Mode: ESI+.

{"Spectrum": "S1", "ParentMz": 724.5245, "Z": "1+", "MZ": [361.2740, 364.2612, 266.2843, 203.1795, 119.0855, 129.0547, 133.1013, 121.1012, 269.2266, 95.0853, 105.0698, 93.0696, 107.0854, 131.0856, 147.1170, 157.1013, 171.1169, 117.0699, 135.1169, 145.1013, 109.1011, 161.1326, 185.1327, 97.0646, 175.1480], "i": [100, 38, 21, 18, 13, 10, 10, 9, 8, 8, 8, 7, 7, 7, 6, 6, 5, 5, 5, 5, 4, 4, 4, 3, 3], "assignment": ["C23H37O3+", "C18H39NO4P+", "C18H36N+", "C15H23+", "C9H11+", "C6H9O3+", "C10H13+", "C9H13+", "C20H29+", "C7H11+", "C8H9+", "C7H9+", "C8H11+", "C10H11+", "C11H15+", "C12H13+", "C13H15+", "C9H9+", "C10H15+", "C11H13+", "C8H13+", "C12H17+", "", "", ""]}
Call: Ion formula C41H75NO7P+; adduct and structure open. Likely class: Glycerophospholipids. Elutes at 56.1 min.

{"Spectrum": "S2", "ParentMz": 577.5157, "Z": "1+", "MZ": [577.5191, 95.0854, 109.1011, 265.2528, 97.1010, 121.1012, 135.1169, 239.2371, 123.1168, 111.1168, 149.1327, 247.2423, 137.1327, 151.1482, 107.0854, 165.1640, 93.0697, 163.1484, 221.2265, 125.1327, 153.1276, 177.1634, 111.0805, 167.1432], "i": [100, 33, 26, 19, 15, 15, 14, 13, 13, 8, 7, 7, 7, 4, 4, 4, 4, 3, 2, 2, 2, 1, 1, 1], "assignment": ["C37H69O4+ precursor", "C7H11+", "C8H13+", "C18H33O+", "C7H13+", "C9H13+", "C10H15+", "C16H31O+", "C9H15+", "C8H15+", "C11H17+", "C18H31+", "C10H17+", "C11H19+", "C8H11+", "C12H21+", "C7H9+", "C12H19+", "C16H29+", "C9H17+", "C10H17O+", "C13H21+", "", ""]}
Call: Ion formula C37H69O4+; adduct and structure open. Likely class: Glycerolipids. Elutes at 56.1 min.

{"Spectrum": "S3", "ParentMz": 651.5332, "Z": "1+", "MZ": [651.5350, 95.0854, 91.0541, 131.0857, 109.1012, 93.0697, 119.0856, 105.0699, 117.0700, 145.1015, 133.1014, 159.1171, 107.0855, 123.1169, 97.1011, 129.0701, 143.0858, 121.1013, 157.1015, 341.3053, 147.1171, 111.1168, 201.1643, 173.1328, 161.1328, 171.1171, 267.2687, 135.1169, 137.1327, 169.1015, 185.1328, 183.1171, 155.0860, 141.0700, 147.0808, 97.0646], "i": [100, 89, 78, 75, 55, 54, 52, 52, 51, 44, 33, 31, 28, 28, 28, 25, 24, 20, 19, 18, 18, 17, 16, 14, 13, 13, 12, 12, 12, 11, 8, 8, 8, 7, 6, 6], "assignment": ["C43H71O4+ precursor", "C7H11+", "C7H7+", "C10H11+", "C8H13+", "C7H9+", "C9H11+", "C8H9+", "C9H9+", "C11H13+", "C10H13+", "C12H15+", "C8H11+", "C9H15+", "C7H13+", "C10H9+", "C11H11+", "C9H13+", "C12H13+", "C21H41O3+", "C11H15+", "C8H15+", "C15H21+", "C13H17+", "C12H17+", "C13H15+", "C18H35O+", "C10H15+", "C10H17+", "C13H13+", "C14H17+", "C14H15+", "C12H11+", "C11H9+", "C10H11O+", "C6H9O+"]}
Call: Likely formula C43H72O5 ([M+H-H2O]+, ion C43H71O4+). Likely class: Glycerolipids. Elutes at 56.3 min.

{"Spectrum": "S4", "ParentMz": 832.5776, "Z": "1+", "MZ": [649.5173, 146.9820, 184.0735, 627.5351, 773.5098, 650.5223, 341.3051, 489.2382], "i": [100, 47, 20, 15, 12, 10, 9, 5], "assignment": ["", "C2H5NaO4P+", "", "", "C43H75NaO8P+", "", "C21H41O3+", "C25H39NaO6P+"]}
Call: Likely formula C46H84NO8P ([M+Na]+, ion C46H84NNaO8P+). Likely class: Glycerophospholipids. Elutes at 56.4 min.

{"Spectrum": "S5", "ParentMz": 782.5608, "Z": "1+", "MZ": [184.0734, 146.9820, 599.5012, 577.5192, 723.4945, 782.5701, 600.5050, 467.2540, 185.0771, 578.5233], "i": [100, 86, 73, 44, 23, 8, 6, 5, 4, 4], "assignment": ["", "C2H5NaO4P+", "", "", "C39H73NaO8P+", "C42H82NNaO8P+ precursor", "", "C23H41NaO6P+", "", ""]}
Call: Ion formula C42H82NNaO8P+; adduct and structure open. Likely class: Glycerophospholipids. Elutes at 56.5 min.

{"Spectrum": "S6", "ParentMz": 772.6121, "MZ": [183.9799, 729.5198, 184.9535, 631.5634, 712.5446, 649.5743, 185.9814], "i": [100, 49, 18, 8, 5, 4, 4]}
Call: Unassigned. Elutes at 56.6 min.

{"Spectrum": "S7", "ParentMz": 627.5325, "Z": "1+", "MZ": [341.3051, 95.0854, 119.0855, 91.0540, 133.1013, 109.1011, 105.0698, 203.1795, 627.5346, 93.0697, 123.1168, 97.1010, 131.0856, 121.1012, 147.1170, 117.0699, 107.0854, 395.3156, 145.1013, 111.1168, 157.1013, 161.1327, 171.1170, 135.1170, 137.1325, 175.1482, 267.2687, 129.0700, 97.0646, 185.1328, 143.0857, 342.3089, 123.0805, 159.1170, 269.2269, 285.2795], "i": [100, 48, 37, 29, 27, 26, 25, 24, 19, 19, 15, 14, 13, 13, 13, 12, 12, 11, 9, 7, 7, 7, 7, 6, 6, 6, 6, 5, 5, 5, 5, 5, 5, 5, 4, 4], "assignment": ["C21H41O3+", "C7H11+", "C9H11+", "C7H7+", "C10H13+", "C8H13+", "C8H9+", "C15H23+", "C41H71O4+ precursor", "C7H9+", "C9H15+", "C7H13+", "C10H11+", "C9H13+", "C11H15+", "C9H9+", "C8H11+", "C24H43O4+", "C11H13+", "C8H15+", "C12H13+", "C12H17+", "C13H15+", "C10H15+", "C10H17+", "C13H19+", "C18H35O+", "C10H9+", "C6H9O+", "C14H17+", "C11H11+", "", "C8H11O+", "C12H15+", "C20H29+", "C18H37O2+"]}
Call: Likely formula C41H72O5 ([M+H-H2O]+, ion C41H71O4+). Likely class: Glycerolipids. Elutes at 56.7 min.

{"Spectrum": "S8", "ParentMz": 764.5566, "Z": "1+", "MZ": [387.2897, 184.0735, 378.2773, 280.3000, 361.2741, 95.0854, 119.0855, 93.0697, 185.0771, 91.0540, 186.0778, 133.1013, 107.0854, 121.1012, 105.0698, 131.0856, 404.2927, 306.3159, 135.1170, 109.1011, 147.1170, 145.1014, 117.0699, 203.1796, 159.1170, 161.1327], "i": [100, 38, 22, 19, 14, 11, 11, 10, 10, 10, 10, 9, 9, 8, 8, 8, 7, 6, 6, 6, 5, 5, 5, 4, 4, 4], "assignment": ["C25H39O3+", "C5H15NO4P+", "C19H41NO4P+", "C19H38N+", "C23H37O3+", "C7H11+", "C9H11+", "C7H9+", "", "C7H7+", "", "C10H13+", "C8H11+", "C9H13+", "C8H9+", "C10H11+", "C21H43NO4P+", "C21H40N+", "C10H15+", "C8H13+", "C11H15+", "C11H13+", "C9H9+", "C15H23+", "", ""]}
Call: Ion formula C44H79NO7P+; adduct and structure open. Likely class: Glycerophospholipids. Elutes at 57.1 min.

{"Spectrum": "S9", "ParentMz": 738.5416, "Z": "1+", "MZ": [361.2738, 378.2769, 146.9819, 203.1794, 614.5201, 280.2999, 269.2264, 119.0855, 129.0546, 592.5374, 375.2892, 347.2579, 121.1012, 95.0854, 133.1012, 171.1173], "i": [100, 31, 11, 11, 8, 8, 7, 6, 5, 5, 4, 4, 4, 3, 3, 3], "assignment": ["C23H37O3+", "C19H41NO4P+", "", "C15H23+", "", "C19H38N+", "C20H29+", "C9H11+", "C6H9O3+", "", "C24H39O3+", "C22H35O3+", "C9H13+", "", "", ""]}
Call: Ion formula C42H77NO7P+; adduct and structure open. Likely class: Glycerophospholipids. Elutes at 57.4 min.

{"Spectrum": "S10", "ParentMz": 702.5399, "Z": "1+", "MZ": [339.2898, 313.2741, 364.2616, 266.2846, 390.2775, 265.2529, 340.2933], "i": [100, 22, 16, 7, 4, 3, 3], "assignment": ["C21H39O3+", "C19H37O3+", "C18H39NO4P+", "C18H36N+", "", "", ""]}
Call: Likely formula C39H76NO7P ([M+H]+, ion C39H77NO7P+). Likely class: Glycerophospholipids. Elutes at 57.6 min.

{"Spectrum": "S11", "ParentMz": 561.5219, "Z": "1+", "MZ": [279.2682, 95.0853, 121.1012, 135.1168, 109.1010, 93.0696, 97.0645, 107.0854, 97.1009, 561.5270, 149.1325, 123.1167, 111.1167, 543.5134, 137.1329, 163.1479, 265.2542, 91.0540, 247.2423, 111.0800], "i": [100, 47, 38, 31, 29, 26, 23, 20, 19, 13, 13, 12, 8, 8, 5, 4, 4, 3, 3, 3], "assignment": ["C19H35O+", "C7H11+", "C9H13+", "C10H15+", "C8H13+", "C7H9+", "C6H9O+", "C8H11+", "C7H13+", "C37H69O3+ precursor", "C11H17+", "C9H15+", "C8H15+", "C37H67O2+", "C10H17+", "", "", "", "", ""]}
Call: Best ion formula, uncertain: C37H69O3+. Elutes at 57.8 min.

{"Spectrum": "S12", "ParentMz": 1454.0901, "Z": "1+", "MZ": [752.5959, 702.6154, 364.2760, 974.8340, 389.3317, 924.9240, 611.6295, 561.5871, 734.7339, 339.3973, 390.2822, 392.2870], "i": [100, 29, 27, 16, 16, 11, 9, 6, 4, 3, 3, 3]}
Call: Not annotated. Elutes at 57.8 min.

{"Spectrum": "S13", "ParentMz": 724.5230, "Z": "1+", "MZ": [164.0085, 120.9662, 681.4831, 279.2684, 441.2383, 561.5242, 583.5062, 121.1012, 95.0854, 135.1169, 145.9979, 417.2379, 109.1011, 97.0646, 97.1010, 176.9925, 386.2433, 265.2530, 107.0855, 149.1326, 93.0697, 601.5176, 361.2743, 123.1168, 682.4871, 111.1168, 261.2580, 184.0733, 399.2274, 724.5262, 339.2900], "i": [100, 85, 64, 63, 44, 28, 27, 17, 17, 16, 15, 14, 12, 11, 9, 8, 8, 8, 7, 7, 7, 7, 7, 6, 5, 5, 5, 5, 4, 4, 3], "assignment": ["C2H8NNaO4P+", "", "C37H71NaO7P+", "C19H35O+", "C21H39NaO6P+", "", "C37H68NaO3+", "C9H13+", "C7H11+", "C10H15+", "C2H6NNaO3P+", "C19H39NaO6P+", "C8H13+", "C6H9O+", "C7H13+", "C3H7NaO5P+", "C18H38NNaO4P+", "C18H33O+", "C8H11+", "C11H17+", "C7H9+", "C37H70NaO4+", "C23H37O3+", "C9H15+", "", "C8H15+", "C19H33+", "", "C19H37NaO5P+", "C39H76NNaO7P+ precursor", ""]}
Call: Likely formula C39H76NO7P ([M+Na]+, ion C39H76NNaO7P+). Likely class: Glycerophospholipids. Elutes at 57.8 min.

{"Spectrum": "S14", "ParentMz": 605.3132, "Z": "1+", "MZ": [279.1145, 271.2061, 605.3159, 335.1774, 215.1433, 223.0521, 297.1251, 213.1642, 343.0860, 159.0806, 243.1746, 241.0628, 193.0416, 361.0970, 493.1906, 417.1594, 225.0677, 147.1170, 197.1327, 399.1488, 549.2534, 281.1301, 437.1275, 215.0839], "i": [100, 52, 38, 35, 27, 27, 15, 11, 10, 10, 10, 8, 8, 7, 7, 5, 4, 4, 4, 4, 4, 3, 3, 3], "assignment": ["C15H20O3P+", "C19H27O+", "C33H51O6P2+ precursor", "C19H28O3P+", "C15H19O+", "C11H12O3P+", "", "C16H21+", "", "C11H11O+", "C17H23O+", "", "", "", "", "", "", "", "", "", "", "", "", ""]}
Call: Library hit: Bis (2,4-di-tert-butylphenyl) pentaerythritol diphosphite; C33H50O6P2; [M+H]+; CC(C)(C)c1ccc(OP2OCC3(CO2)COP(Oc2ccc(C(C)(C)C)cc2C(C)(C)C)OC3)c(C(C)(C)C)c1. Elutes at 58.0 min.

{"Spectrum": "S15", "ParentMz": 587.5372, "Z": "1+", "MZ": [95.0854, 109.1011, 121.1012, 135.1169, 587.5410, 305.2843, 133.1014, 97.1011, 107.0854, 93.0697, 123.1168, 119.0855, 97.0646, 91.0540, 569.5278, 149.1325, 161.1324, 111.1168, 105.0698, 147.1169, 123.0802, 137.1327, 287.2743, 163.1485, 247.2419, 137.0962, 151.1480, 265.2527, 175.1480, 165.1637, 95.0493, 111.0802, 125.0968, 151.1120, 177.1631, 139.1119], "i": [100, 59, 56, 50, 48, 44, 36, 35, 32, 31, 28, 26, 25, 21, 20, 19, 19, 17, 16, 15, 13, 11, 11, 10, 10, 9, 9, 9, 8, 8, 7, 7, 5, 5, 5, 5], "assignment": ["C7H11+", "C8H13+", "C9H13+", "C10H15+", "C39H71O3+ precursor", "C21H37O+", "C10H13+", "C7H13+", "C8H11+", "C7H9+", "C9H15+", "C9H11+", "C6H9O+", "C7H7+", "C39H69O2+", "C11H17+", "C12H17+", "C8H15+", "C8H9+", "C11H15+", "C8H11O+", "C10H17+", "C21H35+", "C12H19+", "C18H31+", "C9H13O+", "C11H19+", "C18H33O+", "C13H19+", "C12H21+", "C6H7O+", "C7H11O+", "C8H13O+", "C10H15O+", "C13H21+", "C9H15O+"]}
Call: Best ion formula, uncertain: C39H71O3+. Elutes at 58.1 min.

{"Spectrum": "S16", "ParentMz": 778.5714, "Z": "1+", "MZ": [387.2898, 392.2925, 294.3159, 361.2744, 388.2931, 119.0856, 95.0854, 93.0697, 121.1013, 133.1014, 91.0540, 105.0699, 131.0857, 107.0854, 145.1014, 135.1170, 109.1012, 418.3082], "i": [100, 21, 11, 7, 6, 6, 5, 5, 5, 5, 5, 4, 4, 4, 3, 3, 3, 3], "assignment": ["C25H39O3+", "C20H43NO4P+", "C20H40N+", "C23H37O3+", "", "C9H11+", "C7H11+", "C7H9+", "C9H13+", "C10H13+", "C7H7+", "C8H9+", "", "", "", "", "", ""]}
Call: Ion formula C45H81NO7P+; adduct and structure open. Likely class: Glycerophospholipids. Elutes at 58.4 min.

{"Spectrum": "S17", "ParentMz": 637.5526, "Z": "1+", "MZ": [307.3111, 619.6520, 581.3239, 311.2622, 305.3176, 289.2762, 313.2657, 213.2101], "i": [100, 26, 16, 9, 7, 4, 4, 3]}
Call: Not annotated. Elutes at 58.6 min.

{"Spectrum": "S18", "ParentMz": 702.5407, "Z": "1+", "MZ": [339.2896, 266.2845, 364.2613, 121.1012, 95.0854, 135.1169, 97.1010, 311.2585, 109.1011, 149.1326, 265.2528, 247.2423, 313.2737], "i": [100, 22, 16, 9, 9, 9, 7, 7, 6, 5, 5, 4, 4], "assignment": ["C21H39O3+", "C18H36N+", "C18H39NO4P+", "C9H13+", "C7H11+", "C10H15+", "C7H13+", "C19H35O3+", "C8H13+", "C11H17+", "C18H33O+", "", ""]}
Call: Likely formula C39H76NO7P ([M+H]+, ion C39H77NO7P+). Likely class: Glycerophospholipids. Elutes at 58.7 min.

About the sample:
Organism: Homo sapiens
MS platform: LTQ Orbitrap Velos
Preparation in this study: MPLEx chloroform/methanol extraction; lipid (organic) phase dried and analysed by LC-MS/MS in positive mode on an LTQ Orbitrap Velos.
Sample: material: Calu-3 2B4 cells; method: lipidomics, positive mode; treatment: icMERS-CoV infection; time: 3 hours
Data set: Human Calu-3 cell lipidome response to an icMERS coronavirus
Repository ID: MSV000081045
